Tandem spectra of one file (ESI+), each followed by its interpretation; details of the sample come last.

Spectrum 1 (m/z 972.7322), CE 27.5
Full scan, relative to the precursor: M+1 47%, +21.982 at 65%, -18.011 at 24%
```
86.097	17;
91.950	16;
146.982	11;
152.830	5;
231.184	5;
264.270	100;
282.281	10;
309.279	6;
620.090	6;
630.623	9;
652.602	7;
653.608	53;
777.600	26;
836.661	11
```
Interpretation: Lipid Hex2Cer 42:2;O2 (C54H101NO13, [M+H]+); chains and positions are not fixed. (p = 0.92). RT = 880 s.
Peak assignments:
- 86.097 C5H12N+
- 264.270 C18H34N+
- 282.281 C18H36NO+
- 309.279 C20H37O2+
- 630.623 C42H80NO2+
- 653.608 C41H81O5+
- 836.661 C49H90NO9+

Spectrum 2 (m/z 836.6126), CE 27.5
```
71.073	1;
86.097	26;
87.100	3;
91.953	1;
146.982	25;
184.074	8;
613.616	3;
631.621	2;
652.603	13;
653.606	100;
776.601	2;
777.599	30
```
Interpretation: Lipid PC 40:5 (C48H86NO8P, [M+H]+); chains and positions are not fixed. (p = 0.92). RT = 880 s.
Peak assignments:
- 86.097 C5H12N+
- 184.074 C5H15NO4P+
- 652.603 C44H78NO2+

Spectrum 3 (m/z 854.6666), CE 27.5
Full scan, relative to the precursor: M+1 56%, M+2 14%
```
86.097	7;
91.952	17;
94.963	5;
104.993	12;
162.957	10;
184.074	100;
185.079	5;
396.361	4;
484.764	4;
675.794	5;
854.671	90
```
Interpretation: Level 4: C49H93NO8P+. RT = 909 s.
Peak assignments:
- 86.097 C5H12N+
- 184.074 C5H15NO4P+
- 854.671 C49H93NO8P+ (precursor)

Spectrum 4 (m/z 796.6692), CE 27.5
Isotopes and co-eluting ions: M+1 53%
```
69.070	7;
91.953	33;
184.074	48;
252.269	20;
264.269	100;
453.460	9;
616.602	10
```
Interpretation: HexCer 18:1;O2/23:1, C47H89NO8, [M+H]+; hexosylceramide by its class-specific fragments. RT = 950 s.
Peak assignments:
- 69.070 C5H9+
- 252.269 C17H34N+
- 264.269 C18H34N+
- 616.602 C41H78NO2+

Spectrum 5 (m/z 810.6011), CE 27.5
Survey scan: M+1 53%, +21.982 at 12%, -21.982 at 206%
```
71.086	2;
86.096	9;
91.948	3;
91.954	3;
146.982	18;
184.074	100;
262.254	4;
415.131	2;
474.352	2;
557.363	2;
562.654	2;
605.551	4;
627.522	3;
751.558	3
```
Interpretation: Lipid PC 38:4 (C46H84NO8P, [M+H]+); chains and positions are not fixed. (p = 0.95). RT = 954 s.
Peak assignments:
- 86.096 C5H12N+
- 184.074 C5H15NO4P+

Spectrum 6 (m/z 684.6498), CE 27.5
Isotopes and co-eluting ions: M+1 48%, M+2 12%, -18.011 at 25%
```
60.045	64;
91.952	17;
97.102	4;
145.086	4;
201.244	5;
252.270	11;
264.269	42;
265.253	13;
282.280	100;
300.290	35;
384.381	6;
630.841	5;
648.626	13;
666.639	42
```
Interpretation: Ion formula C42H86NO5+; adduct and structure open. Class: Sphingolipids. (p = 1.00). RT = 961 s.
Peak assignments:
- 60.045 C2H6NO+
- 97.102 C7H13+
- 252.270 C17H34N+
- 264.269 C18H34N+
- 265.253 C18H33O+
- 282.280 C18H36NO+
- 300.290 C18H38NO2+
- 648.626 C42H82NO3+ (loss of 2 H2O)
- 666.639 C42H84NO4+ (loss of H2O)

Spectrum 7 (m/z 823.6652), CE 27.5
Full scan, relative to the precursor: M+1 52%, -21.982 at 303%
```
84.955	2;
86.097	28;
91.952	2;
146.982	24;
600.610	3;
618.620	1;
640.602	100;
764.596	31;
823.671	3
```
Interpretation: Likely formula C46H93N2O6P ([M+Na]+, ion C46H93N2NaO6P+). Class: Sphingolipids. (p = 0.91). RT = 963 s.
Peak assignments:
- 86.097 C5H12N+
- 146.982 C2H5NaO4P+
- 764.596 C43H84NNaO6P+ (loss of C3H9N)
- 823.671 C46H93N2NaO6P+ (precursor)

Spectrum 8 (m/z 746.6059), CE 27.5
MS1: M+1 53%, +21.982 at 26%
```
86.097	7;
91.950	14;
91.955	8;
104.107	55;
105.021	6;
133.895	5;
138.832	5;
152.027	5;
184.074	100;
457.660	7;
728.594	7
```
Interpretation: Level 3: PC O-34:1 | C42H84NO7P | [M+H]+. RT = 967 s.
Peak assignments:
- 86.097 C5H12N+
- 104.107 C5H14NO+
- 184.074 C5H15NO4P+
- 728.594 C42H83NO6P+ (loss of H2O)

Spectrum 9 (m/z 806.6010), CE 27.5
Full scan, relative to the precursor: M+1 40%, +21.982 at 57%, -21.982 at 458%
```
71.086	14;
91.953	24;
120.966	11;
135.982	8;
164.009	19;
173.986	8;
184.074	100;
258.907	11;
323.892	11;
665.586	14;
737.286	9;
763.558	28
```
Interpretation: Precursor ion composition C47H85NO7P+; no structure assigned. RT = 975 s.
Peak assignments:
- 71.086 C5H11+
- 184.074 C5H15NO4P+

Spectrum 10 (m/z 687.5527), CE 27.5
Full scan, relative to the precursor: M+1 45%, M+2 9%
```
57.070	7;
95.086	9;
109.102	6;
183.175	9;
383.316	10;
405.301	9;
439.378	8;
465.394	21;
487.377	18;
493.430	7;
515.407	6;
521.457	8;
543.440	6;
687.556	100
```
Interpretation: Likely formula C41H76O6 ([M+Na]+, ion C41H76NaO6+). Class: Glycerolipids. (p = 0.96). RT = 991 s.
Peak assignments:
- 57.070 C4H9+
- 95.086 C7H11+
- 109.102 C8H13+
- 183.175 C12H23O+
- 487.377 C29H52NaO4+
- 493.430 C31H57O4+
- 515.407 C31H56NaO4+
- 543.440 C33H60NaO4+
- 687.556 C41H76NaO6+ (precursor)

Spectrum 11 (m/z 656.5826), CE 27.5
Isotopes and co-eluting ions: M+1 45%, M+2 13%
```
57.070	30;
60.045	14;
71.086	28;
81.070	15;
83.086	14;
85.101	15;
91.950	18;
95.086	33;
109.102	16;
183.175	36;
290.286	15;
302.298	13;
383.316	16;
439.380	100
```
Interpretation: Ion formula C39H78NO6+; adduct and structure open. Class: Glycerolipids. (p = 0.98). RT = 1005 s.
Peak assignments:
- 57.070 C4H9+
- 71.086 C5H11+
- 81.070 C6H9+
- 83.086 C6H11+
- 85.101 C6H13+
- 95.086 C7H11+
- 109.102 C8H13+
- 183.175 C12H23O+
- 290.286 C20H36N+
- 383.316 C23H43O4+
- 439.380 C27H51O4+

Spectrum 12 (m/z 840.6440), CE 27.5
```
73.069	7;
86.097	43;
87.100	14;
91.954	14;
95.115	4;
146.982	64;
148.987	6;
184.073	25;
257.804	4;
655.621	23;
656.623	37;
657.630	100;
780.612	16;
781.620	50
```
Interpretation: Lipid PC 38:0 (C46H92NO8P, [M+Na]+); chains and positions are not fixed. This ion alone may not settle the call. (p = 0.92). RT = 1005 s.
Peak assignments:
- 86.097 C5H12N+
- 146.982 C2H5NaO4P+
- 657.630 C41H86O3P+
- 781.620 C46H86O7P+ (loss of H6NNaO)

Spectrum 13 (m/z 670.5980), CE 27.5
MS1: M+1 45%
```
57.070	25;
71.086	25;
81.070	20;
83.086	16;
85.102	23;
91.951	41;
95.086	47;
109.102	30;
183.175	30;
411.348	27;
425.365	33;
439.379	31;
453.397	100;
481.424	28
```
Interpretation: triacylglycerol; TG 37:0; C40H76O6; [M+NH4]+. RT = 1024 s.
Peak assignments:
- 57.070 C4H9+
- 71.086 C5H11+
- 81.070 C6H9+
- 83.086 C6H11+
- 85.102 C6H13+
- 95.086 C7H11+
- 109.102 C8H13+
- 183.175 C12H23O+
- 411.348 C25H47O4+
- 425.365 C26H49O4+
- 439.379 C27H51O4+
- 453.397 C28H53O4+
- 481.424 C30H57O4+

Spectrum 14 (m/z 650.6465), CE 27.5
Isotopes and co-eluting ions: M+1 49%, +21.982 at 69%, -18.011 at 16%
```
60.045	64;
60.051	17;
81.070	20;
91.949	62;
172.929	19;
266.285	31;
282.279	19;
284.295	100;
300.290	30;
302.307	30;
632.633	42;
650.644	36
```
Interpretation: Ion formula C42H84NO3+; adduct and structure open. Class: Sphingolipids. (p = 0.98). RT = 1036 s.
Peak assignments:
- 60.045 C2H6NO+
- 81.070 C6H9+
- 266.285 C18H36N+
- 282.279 C18H36NO+
- 284.295 C18H38NO+
- 300.290 C18H38NO2+
- 302.307 C18H40NO2+
- 632.633 C42H82NO2+ (loss of H2O)
- 650.644 C42H84NO3+ (precursor)

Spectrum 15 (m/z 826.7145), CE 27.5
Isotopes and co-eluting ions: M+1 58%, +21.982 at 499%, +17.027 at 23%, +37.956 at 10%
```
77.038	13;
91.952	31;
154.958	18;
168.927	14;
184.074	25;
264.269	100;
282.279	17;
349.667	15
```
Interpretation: Level 3: HexCer 18:1;O2/25:0 | C49H95NO8 | [M+H]+. Double-bond positions are not determined. RT = 1050 s.
Peak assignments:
- 77.038 C6H5+
- 264.269 C18H34N+
- 282.279 C18H36NO+

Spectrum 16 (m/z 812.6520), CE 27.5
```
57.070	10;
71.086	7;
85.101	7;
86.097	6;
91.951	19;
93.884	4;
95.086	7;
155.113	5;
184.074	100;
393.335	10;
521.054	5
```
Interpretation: Level 4: C47H91NO7P+. RT = 1057 s.
Peak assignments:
- 57.070 C4H9+
- 71.086 C5H11+
- 85.101 C6H13+
- 86.097 C5H12N+
- 95.086 C7H11+
- 184.074 C5H15NO4P+
- 393.335 C25H45O3+

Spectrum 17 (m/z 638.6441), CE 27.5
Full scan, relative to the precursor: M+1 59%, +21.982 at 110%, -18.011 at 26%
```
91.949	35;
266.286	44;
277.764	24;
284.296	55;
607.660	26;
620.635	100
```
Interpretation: Likely formula C41H83NO3 ([M+H]+, ion C41H84NO3+). Class: Sphingolipids. (p = 0.94). RT = 1075 s.
Peak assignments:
- 266.286 C18H36N+
- 284.296 C18H38NO+
- 620.635 C41H82NO2+ (loss of H2O)

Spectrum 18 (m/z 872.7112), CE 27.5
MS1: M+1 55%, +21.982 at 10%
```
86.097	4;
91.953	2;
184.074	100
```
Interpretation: Likely formula C50H98NO8P ([M+H]+, ion C50H99NO8P+). Class: Glycerophospholipids. (p = 0.93). RT = 1092 s.
Peak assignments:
- 184.074 C5H15NO4P+

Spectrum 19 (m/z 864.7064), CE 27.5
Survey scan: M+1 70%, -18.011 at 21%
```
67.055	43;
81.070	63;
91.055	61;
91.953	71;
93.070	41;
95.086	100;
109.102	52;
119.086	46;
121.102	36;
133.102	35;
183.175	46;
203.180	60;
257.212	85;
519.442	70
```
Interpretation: Likely formula C55H90O6 ([M+NH4]+, ion C55H94NO6+). Class: Glycerolipids. (p = 0.98). RT = 1104 s.
Peak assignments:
- 67.055 C5H7+
- 81.070 C6H9+
- 91.055 C7H7+
- 93.070 C7H9+
- 95.086 C7H11+
- 109.102 C8H13+
- 119.086 C9H11+
- 121.102 C9H13+
- 133.102 C10H13+
- 183.175 C12H23O+
- 203.180 C15H23+
- 257.212 C15H29O3+
- 519.442 C33H59O4+

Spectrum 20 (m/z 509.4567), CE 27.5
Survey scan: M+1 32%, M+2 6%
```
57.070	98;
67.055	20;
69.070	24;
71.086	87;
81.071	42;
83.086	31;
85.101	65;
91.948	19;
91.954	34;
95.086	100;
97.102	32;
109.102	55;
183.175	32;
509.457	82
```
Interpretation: Ion formula C32H61O4+; adduct and structure open. Class: Glycerolipids. May be an in-source fragment. (p = 0.99). RT = 1149 s.
Peak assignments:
- 57.070 C4H9+
- 67.055 C5H7+
- 69.070 C5H9+
- 71.086 C5H11+
- 81.071 C6H9+
- 83.086 C6H11+
- 85.101 C6H13+
- 95.086 C7H11+
- 97.102 C7H13+
- 109.102 C8H13+
- 183.175 C12H23O+
- 509.457 C32H61O4+ (precursor)

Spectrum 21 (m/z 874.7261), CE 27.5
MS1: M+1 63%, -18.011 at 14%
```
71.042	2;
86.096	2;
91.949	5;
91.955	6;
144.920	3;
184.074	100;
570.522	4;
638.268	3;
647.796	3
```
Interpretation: [M+H]+ of PC 42:0, C50H100NO8P (rule-based lipid annotation). RT = 1150 s.
Peak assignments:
- 184.074 C5H15NO4P+

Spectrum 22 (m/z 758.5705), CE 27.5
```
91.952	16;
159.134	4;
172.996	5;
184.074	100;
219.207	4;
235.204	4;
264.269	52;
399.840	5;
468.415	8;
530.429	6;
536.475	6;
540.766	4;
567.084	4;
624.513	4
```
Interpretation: Likely formula C42H80NO8P ([M+H]+, ion C42H81NO8P+). Class: Glycerophospholipids. (p = 1.00). RT = 1150 s.
Peak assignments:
- 184.074 C5H15NO4P+
- 235.204 C16H27O+
- 264.269 C18H34N+
- 624.513 C37H71NO4P+

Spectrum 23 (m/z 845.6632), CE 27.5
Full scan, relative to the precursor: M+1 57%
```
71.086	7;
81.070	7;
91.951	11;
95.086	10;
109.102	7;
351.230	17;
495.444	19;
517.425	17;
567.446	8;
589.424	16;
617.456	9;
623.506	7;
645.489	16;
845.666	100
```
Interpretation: Ion formula probably C53H90NaO6+. RT = 1152 s.
Peak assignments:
- 71.086 C5H11+
- 81.070 C6H9+
- 95.086 C7H11+
- 109.102 C8H13+
- 567.446 C37H59O4+
- 589.424 C37H58NaO4+
- 617.456 C39H62NaO4+
- 645.489 C41H66NaO4+
- 845.666 C53H90NaO6+ (precursor)

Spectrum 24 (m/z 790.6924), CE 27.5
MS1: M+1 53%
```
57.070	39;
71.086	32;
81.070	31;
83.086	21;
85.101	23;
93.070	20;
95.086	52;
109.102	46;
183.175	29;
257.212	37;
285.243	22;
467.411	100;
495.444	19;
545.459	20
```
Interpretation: Likely formula C49H88O6 ([M+NH4]+, ion C49H92NO6+). Class: Glycerolipids. (p = 0.99). RT = 1152 s.
Peak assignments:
- 57.070 C4H9+
- 71.086 C5H11+
- 81.070 C6H9+
- 83.086 C6H11+
- 85.101 C6H13+
- 93.070 C7H9+
- 95.086 C7H11+
- 109.102 C8H13+
- 183.175 C12H23O+
- 257.212 C15H29O3+
- 285.243 C17H33O3+
- 467.411 C29H55O4+
- 495.444 C31H59O4+
- 545.459 C35H61O4+

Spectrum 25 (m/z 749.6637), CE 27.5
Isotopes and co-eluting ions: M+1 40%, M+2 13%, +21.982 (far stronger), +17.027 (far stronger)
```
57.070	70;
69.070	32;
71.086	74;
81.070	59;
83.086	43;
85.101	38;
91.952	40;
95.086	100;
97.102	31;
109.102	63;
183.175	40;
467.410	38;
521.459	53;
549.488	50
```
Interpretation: Likely formula C47H88O6 ([M+H]+, ion C47H89O6+). Class: Glycerolipids. (p = 0.99). RT = 1175 s.
Peak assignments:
- 57.070 C4H9+
- 69.070 C5H9+
- 71.086 C5H11+
- 81.070 C6H9+
- 83.086 C6H11+
- 85.101 C6H13+
- 95.086 C7H11+
- 97.102 C7H13+
- 109.102 C8H13+
- 183.175 C12H23O+
- 467.410 C29H55O4+
- 521.459 C33H61O4+
- 549.488 C35H65O4+

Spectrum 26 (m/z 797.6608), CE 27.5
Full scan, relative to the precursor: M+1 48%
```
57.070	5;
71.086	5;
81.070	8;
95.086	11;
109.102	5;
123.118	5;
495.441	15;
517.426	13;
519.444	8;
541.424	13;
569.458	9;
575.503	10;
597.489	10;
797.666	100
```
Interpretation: Likely formula C49H90O6 ([M+Na]+, ion C49H90NaO6+). Class: Glycerolipids. (p = 0.97). RT = 1180 s.
Peak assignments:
- 57.070 C4H9+
- 71.086 C5H11+
- 81.070 C6H9+
- 95.086 C7H11+
- 109.102 C8H13+
- 123.118 C9H15+
- 541.424 C33H58NaO4+
- 569.458 C35H62NaO4+
- 597.489 C37H66NaO4+
- 797.666 C49H90NaO6+ (precursor)

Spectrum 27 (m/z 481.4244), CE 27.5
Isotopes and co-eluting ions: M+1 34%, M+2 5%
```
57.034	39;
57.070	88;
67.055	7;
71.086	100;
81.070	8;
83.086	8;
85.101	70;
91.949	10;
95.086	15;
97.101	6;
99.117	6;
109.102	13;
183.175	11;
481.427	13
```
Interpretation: Ion formula probably C30H57O4+. RT = 1197 s.
Peak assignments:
- 57.034 C3H5O+
- 57.070 C4H9+
- 67.055 C5H7+
- 71.086 C5H11+
- 81.070 C6H9+
- 83.086 C6H11+
- 85.101 C6H13+
- 95.086 C7H11+
- 97.101 C7H13+
- 99.117 C7H15+
- 109.102 C8H13+
- 183.175 C12H23O+
- 481.427 C30H57O4+ (precursor)

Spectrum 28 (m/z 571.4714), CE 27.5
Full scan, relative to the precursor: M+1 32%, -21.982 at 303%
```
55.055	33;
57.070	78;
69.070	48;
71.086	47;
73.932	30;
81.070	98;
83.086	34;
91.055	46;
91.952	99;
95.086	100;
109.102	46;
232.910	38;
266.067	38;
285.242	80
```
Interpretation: Ion formula C35H64NaO4+; adduct and structure open. This ion alone may not settle the call. (p = 0.97). RT = 1205 s.
Peak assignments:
- 55.055 C4H7+
- 57.070 C4H9+
- 69.070 C5H9+
- 71.086 C5H11+
- 81.070 C6H9+
- 83.086 C6H11+
- 91.055 C7H7+
- 95.086 C7H11+
- 109.102 C8H13+
- 285.242 C17H33O3+

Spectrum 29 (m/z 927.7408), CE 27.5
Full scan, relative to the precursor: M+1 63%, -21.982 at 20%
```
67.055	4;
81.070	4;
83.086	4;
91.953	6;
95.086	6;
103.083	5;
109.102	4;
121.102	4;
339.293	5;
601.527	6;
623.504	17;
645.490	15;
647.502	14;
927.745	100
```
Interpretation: Ion formula probably C59H100NaO6+. RT = 1212 s.
Peak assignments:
- 67.055 C5H7+
- 81.070 C6H9+
- 83.086 C6H11+
- 95.086 C7H11+
- 109.102 C8H13+
- 121.102 C9H13+
- 339.293 C21H39O3+
- 927.745 C59H100NaO6+ (precursor)

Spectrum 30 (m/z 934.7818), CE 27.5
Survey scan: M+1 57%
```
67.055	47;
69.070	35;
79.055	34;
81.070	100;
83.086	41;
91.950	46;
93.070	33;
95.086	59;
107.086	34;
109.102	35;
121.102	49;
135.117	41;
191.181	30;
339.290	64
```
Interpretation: Ion formula probably C60H104NO6+. (p = 0.50). RT = 1212 s.
Peak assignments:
- 67.055 C5H7+
- 69.070 C5H9+
- 79.055 C6H7+
- 81.070 C6H9+
- 83.086 C6H11+
- 93.070 C7H9+
- 95.086 C7H11+
- 107.086 C8H11+
- 109.102 C8H13+
- 121.102 C9H13+
- 135.117 C10H15+
- 191.181 C14H23+
- 339.290 C21H39O3+

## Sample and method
Species: Mus musculus
Acquired on: Thermo Q Exactive Orbitrap
Treatment: dimethyl fumarate
Medium: linoleic acid-enriched diet
Material: blood plasma
This injection: chromatography: Reversed phase; Thermo Acclaim C30 (150 x 2.1mm,3um); sample source: Plasma; diet: LA
Dataset: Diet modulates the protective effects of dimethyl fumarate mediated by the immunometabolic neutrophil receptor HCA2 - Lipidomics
